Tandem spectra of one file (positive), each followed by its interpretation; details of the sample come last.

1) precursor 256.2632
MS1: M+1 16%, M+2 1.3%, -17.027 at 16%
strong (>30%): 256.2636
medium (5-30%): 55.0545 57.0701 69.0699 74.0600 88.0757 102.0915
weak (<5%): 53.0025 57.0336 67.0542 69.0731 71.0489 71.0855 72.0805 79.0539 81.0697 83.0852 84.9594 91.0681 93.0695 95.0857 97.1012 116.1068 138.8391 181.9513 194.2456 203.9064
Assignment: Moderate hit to Palmitamide, CCCCCCCCCCCCCCCC(N)=O; C16H33NO as [M+H]+. The formula is firmer than the structure. Branching and double-bond position are not determined by this spectrum. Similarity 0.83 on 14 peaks. Elutes at 14.5 min. CE 60.
Fragment ions: 256.2636 = C16H34NO+ precursor | 116.1068 = C6H14NO+ loss of C10H20 | 102.0915 = C5H12NO+ loss of C11H22 | 97.1012 = C7H13+ loss of C9H21NO | 95.0857 = C7H11+ loss of C9H23NO | 88.0757 = C4H10NO+ loss of C12H24 | 83.0852 = C6H11+ loss of C10H23NO | 81.0697 = C6H9+ loss of C10H25NO | 74.0600 = C3H8NO+ loss of C13H26 | 71.0855 = C5H11+ loss of C11H23NO | 71.0489 = C4H7O+ loss of C12H27N | 69.0699 = C5H9+ loss of C11H25NO | 67.0542 = C5H7+ loss of C11H27NO | 57.0701 = C4H9+ loss of C12H25NO | 55.0545 = C4H7+

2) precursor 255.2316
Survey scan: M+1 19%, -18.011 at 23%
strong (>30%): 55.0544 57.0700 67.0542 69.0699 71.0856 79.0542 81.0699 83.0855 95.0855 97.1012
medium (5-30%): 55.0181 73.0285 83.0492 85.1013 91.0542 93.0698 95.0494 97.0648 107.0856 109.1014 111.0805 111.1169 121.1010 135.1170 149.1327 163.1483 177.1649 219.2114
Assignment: Composition C16H31O2+; not identified further. Class: Fatty Acyls. Elutes at 14.6 min. CE 60.
Fragment ions: 219.2114 = C16H27+ loss of 2 H2O | 177.1649 = C13H21+ loss of C3H10O2 | 135.1170 = C10H15+ loss of C6H16O2 | 121.1010 = C9H13+ loss of C7H18O2 | 111.1169 = C8H15+ loss of C8H16O2 | 111.0805 = C7H11O+ loss of C9H20O | 109.1014 = C8H13+ loss of C8H18O2 | 107.0856 = C8H11+ loss of C8H20O2 | 97.1012 = C7H13+ loss of C9H18O2 | 97.0648 = C6H9O+ loss of C10H22O | 95.0855 = C7H11+ loss of C9H20O2 | 95.0494 = C6H7O+ loss of C10H24O | 93.0698 = C7H9+ loss of C9H22O2 | 91.0542 = C7H7+ loss of C9H24O2 | 85.1013 = C6H13+ loss of C10H18O2 | 83.0855 = C6H11+ loss of C10H20O2 | 83.0492 = C5H7O+ loss of C11H24O | 81.0699 = C6H9+ loss of C10H22O2 | 79.0542 = C6H7+ loss of C10H24O2 | 73.0285 = C3H5O2+ loss of C13H26 | 71.0856 = C5H11+ loss of C11H20O2 | 69.0699 = C5H9+ loss of C11H22O2 | 67.0542 = C5H7+ loss of C11H24O2 | 57.0700 = C4H9+ loss of C12H22O2 | 55.0544 = C4H7+ | 55.0181 = C3H3O+

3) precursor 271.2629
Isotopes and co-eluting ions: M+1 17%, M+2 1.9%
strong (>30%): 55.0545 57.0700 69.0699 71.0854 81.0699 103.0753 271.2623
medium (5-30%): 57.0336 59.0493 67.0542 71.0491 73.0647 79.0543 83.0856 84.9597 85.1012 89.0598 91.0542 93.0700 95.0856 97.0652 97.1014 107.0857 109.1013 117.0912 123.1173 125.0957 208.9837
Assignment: Ion C17H35O2+, likely [M+H]+ of C17H34O2; structure open. Class: Fatty Acyls. Elutes at 14.5 min. CE 60.
Fragment ions: 271.2623 = C17H35O2+ precursor | 125.0957 = C8H13O+ loss of C9H22O | 123.1173 = C9H15+ loss of C8H20O2 | 117.0912 = C6H13O2+ loss of C11H22 | 109.1013 = C8H13+ loss of C9H22O2 | 107.0857 = C8H11+ loss of C9H24O2 | 103.0753 = C5H11O2+ loss of C12H24 | 97.1014 = C7H13+ loss of C10H22O2 | 97.0652 = C6H9O+ loss of C11H26O | 95.0856 = C7H11+ loss of C10H24O2 | 93.0700 = C7H9+ loss of C10H26O2 | 85.1012 = C6H13+ loss of C11H22O2 | 83.0856 = C6H11+ loss of C11H24O2 | 81.0699 = C6H9+ loss of C11H26O2 | 79.0543 = C6H7+ loss of C11H28O2 | 73.0647 = C4H9O+ loss of C13H26O | 71.0854 = C5H11+ | 71.0491 = C4H7O+ | 69.0699 = C5H9+ | 67.0542 = C5H7+ | 59.0493 = C3H7O+ | 57.0700 = C4H9+ | 57.0336 = C3H5O+ | 55.0545 = C4H7+
Chance of each structure for C17H34O2 [M+H]+: Methyl hexadecanoate, CCCCCCCCCCCCCCCC(=O)OC: 0.24 | other: 0.76

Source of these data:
MS platform: Thermo Q Exactive Orbitrap
Sample: material: cytokinin standard mix; run type: standard; method: positive mode, data-dependent top5 MS2; chromatography: Reversed phase; ACQUITY UPLC BEH C18 (100 x 2.1mm,1.7um)
Project: Metabolomics analysis of Cormus domestica (L.) fruits and the valorisation of an ethnobotanical heritage of culinary and medicinal uses in Italy
